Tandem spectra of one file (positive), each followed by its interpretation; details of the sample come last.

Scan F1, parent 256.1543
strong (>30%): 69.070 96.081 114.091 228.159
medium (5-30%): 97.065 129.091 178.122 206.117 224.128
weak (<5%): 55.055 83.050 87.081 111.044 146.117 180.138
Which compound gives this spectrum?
The ion is C13H22NO4+. Class: Fatty Acyls. RT = 206 s.
Assigned peaks: 228.159 C12H22NO3+ loss of CO; 224.128 C12H18NO3+ loss of CH4O; 206.117 C12H16NO2+ loss of CH6O2; 180.138 C11H18NO+ loss of C2H4O3; 178.122 C11H16NO+ loss of C2H6O3; 129.091 C7H13O2+; 114.091 C6H12NO+; 97.065 C6H9O+; 96.081 C6H10N+; 69.070 C5H9+

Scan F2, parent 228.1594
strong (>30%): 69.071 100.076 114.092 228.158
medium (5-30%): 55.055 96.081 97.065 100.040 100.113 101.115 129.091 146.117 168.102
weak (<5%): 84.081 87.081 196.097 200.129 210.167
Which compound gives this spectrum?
The ion is C12H22NO3+. RT = 208 s.
Assigned peaks: 228.158 C12H22NO3+ precursor; 200.129 C10H18NO3+ loss of C2H4; 168.102 C9H14NO2+ loss of C3H8O; 146.117 C7H16NO2+ loss of C5H6O; 129.091 C7H13O2+ loss of C5H9NO; 114.092 C6H12NO+; 100.113 C6H14N+; 100.076 C5H10NO+; 100.040 C4H6NO2+; 97.065 C6H9O+; 96.081 C6H10N+; 87.081 C5H11O+; 84.081 C5H10N+; 69.071 C5H9+; 55.055 C4H7+

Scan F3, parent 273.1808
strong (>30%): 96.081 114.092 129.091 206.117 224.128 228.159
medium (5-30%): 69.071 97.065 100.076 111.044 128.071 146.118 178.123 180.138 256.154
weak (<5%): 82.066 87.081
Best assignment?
The ion is C13H25N2O4+. RT = 205 s.
Assigned peaks: 256.154 C13H22NO4+ loss of NH3; 228.159 C12H22NO3+ loss of CH3NO; 224.128 C12H18NO3+ loss of CH7NO; 206.117 C12H16NO2+ loss of CH9NO2; 180.138 C11H18NO+ loss of C2H7NO3; 178.123 C11H16NO+ loss of C2H9NO3; 146.118 C7H16NO2+; 129.091 C7H13O2+; 128.071 C6H10NO2+; 114.092 C6H12NO+; 111.044 C6H7O2+; 100.076 C5H10NO+; 97.065 C6H9O+; 96.081 C6H10N+; 69.071 C5H9+

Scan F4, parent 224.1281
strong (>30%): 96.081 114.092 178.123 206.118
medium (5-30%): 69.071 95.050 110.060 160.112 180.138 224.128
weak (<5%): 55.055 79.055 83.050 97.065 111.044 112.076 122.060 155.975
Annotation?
The ion is C12H18NO3+. RT = 207 s.
Assigned peaks: 224.128 C12H18NO3+ precursor; 206.118 C12H16NO2+ loss of H2O; 180.138 C11H18NO+ loss of CO2; 178.123 C11H16NO+ loss of CH2O2; 160.112 C11H14N+ loss of CH2O2 + H2O; 122.060 C7H8NO+; 114.092 C6H12NO+; 111.044 C6H7O2+; 110.060 C6H8NO+; 96.081 C6H10N+; 95.050 C6H7O+; 69.071 C5H9+

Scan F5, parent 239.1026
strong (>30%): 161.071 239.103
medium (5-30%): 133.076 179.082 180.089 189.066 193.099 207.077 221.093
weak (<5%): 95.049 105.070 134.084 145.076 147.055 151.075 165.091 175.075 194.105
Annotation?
Ion C11H15N2O4+, likely [M+H]+ of C11H14N2O4; structure open. RT = 209 s.
Assigned peaks: 239.103 C11H15N2O4+ precursor; 221.093 C11H13N2O3+ loss of H2O; 207.077 C10H11N2O3+ loss of CH4O; 189.066 C10H9N2O2+ loss of CH6O2; 180.089 C9H12N2O2+•; 179.082 C9H11N2O2+ loss of C2H4O2; 161.071 C9H9N2O+ loss of C2H6O3; 151.075 C9H11O2+ loss of C2H4N2O2; 147.055 C8H7N2O+ loss of C3H8O3; 133.076 C8H9N2+
Ranked candidates for C11H14N2O4 [M+H]+: 3-[5-(3-methoxy-3-oxopropyl)pyrazin-2-yl]propanoic acid, COC(=O)CCc1cnc(CCC(=O)O)cn1, p=0.17; other, p=0.83

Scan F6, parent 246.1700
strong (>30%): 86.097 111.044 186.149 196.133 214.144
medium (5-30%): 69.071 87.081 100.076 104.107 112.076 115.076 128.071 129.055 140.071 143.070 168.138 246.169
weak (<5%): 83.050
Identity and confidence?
The ion is C12H24NO4+. RT = 205 s.
Assigned peaks: 246.169 C12H24NO4+ precursor; 214.144 C11H20NO3+ loss of CH4O; 196.133 C11H18NO2+ loss of CH6O2; 186.149 C10H20NO2+ loss of C2H4O2; 168.138 C10H18NO+ loss of C2H6O3; 143.070 C7H11O3+; 129.055 C6H9O3+; 128.071 C6H10NO2+; 115.076 C6H11O2+; 112.076 C6H10NO+; 111.044 C6H7O2+; 104.107 C5H14NO+; 100.076 C5H10NO+; 87.081 C5H11O+; 86.097 C5H12N+; 83.050 C5H7O+; 69.071 C5H9+

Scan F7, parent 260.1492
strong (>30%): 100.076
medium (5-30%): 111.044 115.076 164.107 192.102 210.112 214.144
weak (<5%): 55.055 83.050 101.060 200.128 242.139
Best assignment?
The ion is C12H22NO5+. RT = 207 s.
Assigned peaks: 214.144 C11H20NO3+ loss of CH2O2; 210.112 C11H16NO3+ loss of CH6O2; 192.102 C11H14NO2+ loss of CH8O3; 164.107 C10H14NO+ loss of C2H8O4; 115.076 C6H11O2+; 111.044 C6H7O2+; 100.076 C5H10NO+

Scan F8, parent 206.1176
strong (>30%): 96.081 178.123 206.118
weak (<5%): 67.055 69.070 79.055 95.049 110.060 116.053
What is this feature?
The ion is C12H16NO2+. Possibly an in-source product of F3. RT = 207 s.
Assigned peaks: 206.118 C12H16NO2+ precursor; 178.123 C11H16NO+ loss of CO; 96.081 C6H10N+; 69.070 C5H9+

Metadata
Source given for the study: environmental samples
Instrument: Q Exactive
This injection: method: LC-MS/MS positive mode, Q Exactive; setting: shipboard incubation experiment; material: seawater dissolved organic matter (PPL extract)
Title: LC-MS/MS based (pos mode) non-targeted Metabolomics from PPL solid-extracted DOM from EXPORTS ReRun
Keywords: dom, EXPORTS, Marine Metabolomics
